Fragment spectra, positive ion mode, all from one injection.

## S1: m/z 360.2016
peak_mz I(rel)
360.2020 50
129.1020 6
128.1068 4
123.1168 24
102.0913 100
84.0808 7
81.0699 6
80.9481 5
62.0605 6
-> Ion C17H30NO7+, likely [M+H]+ of C17H29NO7; structure open. Estimated probability 0.91. RT 1.2 min.
Candidates for C17H29NO7 [M+H]+, with the chance of each: CC1(C)CC(OC(=O)CC(CC(=O)O)C(=O)O)CC(C)(C)N1CCO (in silico) 13%; not listed 87%
Peak formulas, by exact mass: 62.0605 = C2H8NO+; 81.0699 = C6H9+; 84.0808 = C5H10N+; 102.0913 = C5H12NO+; 123.1168 = C9H15+; 128.1068 = C7H14NO+; 360.2020 = precursor

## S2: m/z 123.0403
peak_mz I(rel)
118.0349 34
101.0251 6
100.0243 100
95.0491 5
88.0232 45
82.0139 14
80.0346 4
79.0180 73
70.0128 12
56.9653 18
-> No annotation. RT 1.2 min.

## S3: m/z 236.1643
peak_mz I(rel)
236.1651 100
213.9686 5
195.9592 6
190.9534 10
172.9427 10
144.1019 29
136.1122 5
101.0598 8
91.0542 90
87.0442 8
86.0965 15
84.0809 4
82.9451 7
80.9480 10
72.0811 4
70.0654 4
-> The ion is C14H22NO2+. Estimated probability 0.99. RT 1.3 min.
Candidates for C14H22NO2 [M]+, with the chance of each: C[N+](C)(CCCCC(=O)O)Cc1ccccc1 (in silico) 17%; not listed 83%
Peak formulas, by exact mass: 70.0654 = C4H8N+ loss of C10H14O2; 72.0811 = C4H10N+ loss of C10H12O2; 84.0809 = C5H10N+ loss of C9H12O2; 86.0965 = C5H12N+ loss of C9H10O2; 87.0442 = C4H7O2+ loss of C10H15N; 91.0542 = C7H7+ loss of C7H15NO2; 101.0598 = C5H9O2+ loss of C9H13N; 136.1122 = C9H14N+ loss of C5H8O2; 144.1019 = C7H14NO2+ loss of C7H8; 236.1651 = precursor

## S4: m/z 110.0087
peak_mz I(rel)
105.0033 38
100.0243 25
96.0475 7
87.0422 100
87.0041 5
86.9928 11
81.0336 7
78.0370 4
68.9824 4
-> Unassigned. RT 0.4 min.

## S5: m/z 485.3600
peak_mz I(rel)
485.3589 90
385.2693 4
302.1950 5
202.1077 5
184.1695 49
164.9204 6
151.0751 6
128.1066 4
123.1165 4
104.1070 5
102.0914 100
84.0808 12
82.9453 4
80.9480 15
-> Ion C26H49N2O6+, likely [M+H]+ of C26H48N2O6; structure open. Estimated probability 0.95. RT 1.0 min.
Candidates for C26H48N2O6 [M+H]+, with the chance of each: CC1(C)CC(OC(=O)CCC(=O)OC2CC(C)(C)N(CCO)C(C)(C)C2)CC(C)(C)N1CCO 49%; CCON1C(C)(C)CC(OC(=O)CCC(=O)OC2CC(C)(C)N(OCC)C(C)(C)C2)CC1(C)C 5%; not listed 46%
Peak formulas, by exact mass: 84.0808 = C5H10N+; 102.0914 = C5H12NO+; 104.1070 = C5H14NO+; 123.1165 = C9H15+; 128.1066 = C7H14NO+; 151.0751 = C9H11O2+; 184.1695 = C11H22NO+; 202.1077 = C9H16NO4+; 385.2693 = C20H37N2O5+ loss of C6H12O; 485.3589 = precursor

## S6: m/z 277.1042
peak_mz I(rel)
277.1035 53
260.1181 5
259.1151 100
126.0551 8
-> Unassigned. RT 0.9 min.

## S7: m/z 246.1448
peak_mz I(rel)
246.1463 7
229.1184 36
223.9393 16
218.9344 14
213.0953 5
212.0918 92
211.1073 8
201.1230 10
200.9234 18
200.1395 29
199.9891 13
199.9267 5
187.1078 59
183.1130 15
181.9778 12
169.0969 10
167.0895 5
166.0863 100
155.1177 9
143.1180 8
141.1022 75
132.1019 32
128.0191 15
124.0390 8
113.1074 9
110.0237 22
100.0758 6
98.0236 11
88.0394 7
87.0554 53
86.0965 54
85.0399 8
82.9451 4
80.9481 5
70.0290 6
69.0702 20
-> Ion C10H20N3O4+, likely [M+H]+ of C10H19N3O4; structure open. Class: Carboxylic acids and derivatives. Estimated probability 0.97. RT 0.6 min.
Candidates for C10H19N3O4 [M+H]+, with the chance of each: Asparaginyl-Isoleucine, CCC(C)C(NC(=O)C(N)CC(N)=O)C(=O)O 18%; Asn-Leu, CC(C)CC(NC(=O)C(N)CC(N)=O)C(=O)O 4%; not listed 78%
Peak formulas, by exact mass: 69.0702 = C5H9+ loss of C5H11N3O4; 70.0290 = C3H4NO+ loss of C7H16N2O3; 85.0399 = C3H5N2O+ loss of C7H15NO3; 86.0965 = C5H12N+ loss of C5H8N2O4; 87.0554 = C3H7N2O+ loss of C7H13NO3; 88.0394 = C3H6NO2+ loss of C7H14N2O2; 98.0236 = C4H4NO2+ loss of C6H16N2O2; 100.0758 = C5H10NO+ loss of C5H10N2O3; 110.0237 = C5H4NO2+ loss of C5H16N2O2; 113.1074 = C6H13N2+ loss of C4H7NO4; 124.0390 = C6H6NO2+ loss of C4H14N2O2; 132.1019 = C6H14NO2+ loss of C4H6N2O2; 141.1022 = C7H13N2O+ loss of C3H7NO3; 143.1180 = C7H15N2O+ loss of C3H5NO3; 155.1177 = C8H15N2O+ loss of C2H5NO3; 166.0863 = C9H12NO2+ loss of CH8N2O2; 169.0969 = C8H13N2O2+ loss of C2H7NO2; 183.1130 = C9H15N2O2+ loss of CH5NO2; 187.1078 = C8H15N2O3+ loss of C2H5NO; 200.1395 = C9H18N3O2+ loss of CH2O2; 201.1230 = C9H17N2O3+ loss of CH3NO; 211.1073 = C10H15N2O3+ loss of H2O + NH3; 229.1184 = C10H17N2O4+ loss of NH3; 246.1463 = precursor

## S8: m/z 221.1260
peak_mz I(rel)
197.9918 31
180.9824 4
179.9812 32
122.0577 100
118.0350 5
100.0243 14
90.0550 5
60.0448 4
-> The ion is C10H18N2NaO2+. Another ion of the same compound would help confirm this. Estimated probability 0.96. RT 0.5 min.
Peak formulas, by exact mass: 60.0448 = C2H6NO+ loss of C8H12NNaO; 90.0550 = C3H8NO2+ loss of C7H10NNa; 122.0577 = C5H9NNaO+ loss of C5H9NO

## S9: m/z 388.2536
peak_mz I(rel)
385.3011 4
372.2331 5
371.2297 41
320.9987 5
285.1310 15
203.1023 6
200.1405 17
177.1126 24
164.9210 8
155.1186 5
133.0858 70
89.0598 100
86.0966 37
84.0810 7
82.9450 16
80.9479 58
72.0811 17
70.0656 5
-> The ion is C16H38NO9+. Class: Organooxygen compounds. Estimated probability 0.99. RT 0.9 min.
Peak formulas, by exact mass: 89.0598 = C4H9O2+; 177.1126 = C8H17O4+

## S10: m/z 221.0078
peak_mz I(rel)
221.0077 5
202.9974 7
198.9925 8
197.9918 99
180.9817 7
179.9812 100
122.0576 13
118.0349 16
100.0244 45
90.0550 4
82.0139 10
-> Unassigned. RT 0.6 min.

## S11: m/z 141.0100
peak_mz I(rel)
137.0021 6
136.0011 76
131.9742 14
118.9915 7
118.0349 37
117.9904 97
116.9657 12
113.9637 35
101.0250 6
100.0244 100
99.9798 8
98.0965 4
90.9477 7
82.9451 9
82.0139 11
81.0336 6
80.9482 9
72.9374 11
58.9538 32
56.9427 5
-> No confident match or formula. RT 1.3 min.

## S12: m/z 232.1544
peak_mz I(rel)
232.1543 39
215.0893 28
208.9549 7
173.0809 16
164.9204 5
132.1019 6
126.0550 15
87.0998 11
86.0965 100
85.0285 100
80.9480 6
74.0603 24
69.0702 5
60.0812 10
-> Level 3: CAR 4:0 | C11H21NO4 | [M+H]+. The spectrum gives chain length, not branching or attachment site. RT 0.7 min.
Peak formulas, by exact mass: 60.0812 = C3H10N+ loss of C8H12O4; 69.0702 = C5H9+ loss of C6H13NO4; 74.0603 = C3H8NO+ loss of C8H14O3; 85.0285 = C4H5O2+ loss of C7H17NO2; 86.0965 = C5H12N+ loss of C6H10O4; 126.0550 = C6H8NO2+ loss of C5H14O2; 132.1019 = C6H14NO2+ loss of C5H8O2; 173.0809 = C8H13O4+ loss of C3H9N; 232.1543 = precursor

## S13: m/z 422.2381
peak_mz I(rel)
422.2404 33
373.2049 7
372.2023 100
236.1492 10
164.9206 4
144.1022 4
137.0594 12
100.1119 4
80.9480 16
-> Level 4: C19H36NO9+. RT 1.3 min.
Peak formulas, by exact mass: 100.1119 = C6H14N+; 137.0594 = C8H9O2+; 144.1022 = C7H14NO2+; 236.1492 = C10H22NO5+ loss of C9H14O4; 372.2023 = C18H30NO7+ loss of CH6O2; 422.2404 = precursor

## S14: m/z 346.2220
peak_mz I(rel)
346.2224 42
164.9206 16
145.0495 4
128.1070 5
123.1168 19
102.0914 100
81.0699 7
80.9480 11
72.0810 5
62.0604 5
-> Ion C17H32NO6+, likely [M+H]+ of C17H31NO6; structure open. Estimated probability 0.96. RT 1.0 min.
Candidates for C17H31NO6 [M+H]+, with the chance of each: CC1(C)CC(OC(=O)CCC(=O)OCCO)CC(C)(C)N1CCO (in silico) 16%; CC1(C)CC(OCCOC(=O)CCC(=O)O)CC(C)(C)N1CCO (in silico) 5%; not listed 79%
Peak formulas, by exact mass: 62.0604 = C2H8NO+; 72.0810 = C4H10N+; 81.0699 = C6H9+; 102.0914 = C5H12NO+; 123.1168 = C9H15+; 128.1070 = C7H14NO+; 145.0495 = C6H9O4+; 346.2224 = precursor

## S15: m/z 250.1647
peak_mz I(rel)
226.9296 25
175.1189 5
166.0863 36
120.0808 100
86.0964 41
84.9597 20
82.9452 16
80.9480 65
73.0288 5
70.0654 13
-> The ion is C11H24NO5+. Another ion of the same compound would help confirm this. Estimated probability 0.92. RT 0.9 min.
Peak formulas, by exact mass: 70.0654 = C4H8N+ loss of C7H16O5; 73.0288 = C3H5O2+ loss of C8H19NO3; 86.0964 = C5H12N+ loss of C6H12O5; 120.0808 = C8H10N+ loss of C3H14O5; 166.0863 = C9H12NO2+ loss of C2H12O3

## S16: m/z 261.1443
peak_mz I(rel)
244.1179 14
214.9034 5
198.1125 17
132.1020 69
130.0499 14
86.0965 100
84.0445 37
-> Neutral formula C11H20N2O5 ([M+H]+); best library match gamma-Glutamylleucine, SMILES CC(C)CC(NC(=O)CCC(N)C(=O)O)C(=O)O. Isomers are not excluded. Belongs to Organic acids and derivatives / Carboxylic acids and derivatives. RT 1.1 min.
Peak formulas, by exact mass: 84.0445 = C4H6NO+ loss of C7H15NO4; 86.0965 = C5H12N+ loss of C6H9NO5; 130.0499 = C5H8NO3+ loss of C6H13NO2; 132.1020 = C6H14NO2+ loss of C5H7NO3; 198.1125 = C10H16NO3+ loss of CH5NO2; 244.1179 = C11H18NO5+ loss of NH3

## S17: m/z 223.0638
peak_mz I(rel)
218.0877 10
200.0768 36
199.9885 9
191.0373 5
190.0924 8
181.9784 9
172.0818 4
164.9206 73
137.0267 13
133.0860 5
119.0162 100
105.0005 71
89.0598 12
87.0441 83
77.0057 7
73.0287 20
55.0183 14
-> Ion C8H15O5S+, likely [M+H]+ of C8H14O5S; structure open. Estimated probability 0.94. RT 1.1 min.
Candidates for C8H14O5S [M+H]+, with the chance of each: methyl 3-(3-methoxy-3-oxopropyl)sulfinylpropanoate, COC(=O)CCS(=O)CCC(=O)OC 53%; not listed 47%
Peak formulas, by exact mass: 55.0183 = C3H3O+ loss of C5H12O4S; 73.0287 = C3H5O2+ loss of C5H10O3S; 77.0057 = C2H5OS+ loss of C6H10O4; 87.0441 = C4H7O2+ loss of C4H8O3S; 89.0598 = C4H9O2+ loss of C4H6O3S; 105.0005 = C3H5O2S+ loss of C5H10O3; 119.0162 = C4H7O2S+ loss of C4H8O3; 137.0267 = C4H9O3S+ loss of C4H6O2; 191.0373 = C7H11O4S+ loss of CH4O

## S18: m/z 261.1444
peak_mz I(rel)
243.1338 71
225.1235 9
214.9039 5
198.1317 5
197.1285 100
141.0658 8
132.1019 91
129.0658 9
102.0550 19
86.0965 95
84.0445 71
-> Ion C11H21N2O5+, likely [M+H]+ of C11H20N2O5; structure open. Class: Carboxylic acids and derivatives. Estimated probability 0.98. RT 0.7 min.
Candidates for C11H20N2O5 [M+H]+, with the chance of each: glutamylisoleucine, CCC(C)C(NC(=O)C(N)CCC(=O)O)C(=O)O 43%; Glu-Leu, CC(C)CC(NC(=O)C(N)CCC(=O)O)C(=O)O 3%; gamma-Glu-Ile, CCC(C)C(NC(=O)CCC(N)C(=O)O)C(=O)O 3%; not listed 51%
Peak formulas, by exact mass: 84.0445 = C4H6NO+ loss of C7H15NO4; 86.0965 = C5H12N+ loss of C6H9NO5; 102.0550 = C4H8NO2+ loss of C7H13NO3; 129.0658 = C5H9N2O2+ loss of C6H12O3; 132.1019 = C6H14NO2+ loss of C5H7NO3; 141.0658 = C6H9N2O2+ loss of C5H12O3; 197.1285 = C10H17N2O2+ loss of CH2O2 + H2O; 225.1235 = C11H17N2O3+ loss of 2 H2O; 243.1338 = C11H19N2O4+ loss of H2O

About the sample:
Source given for the study: environmental samples
Mass spectrometer: Q Exactive
Preparation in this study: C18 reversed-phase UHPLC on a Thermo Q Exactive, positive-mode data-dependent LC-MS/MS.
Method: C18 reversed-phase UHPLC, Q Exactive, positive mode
Study: EMP 500 Metabolomics
Tags: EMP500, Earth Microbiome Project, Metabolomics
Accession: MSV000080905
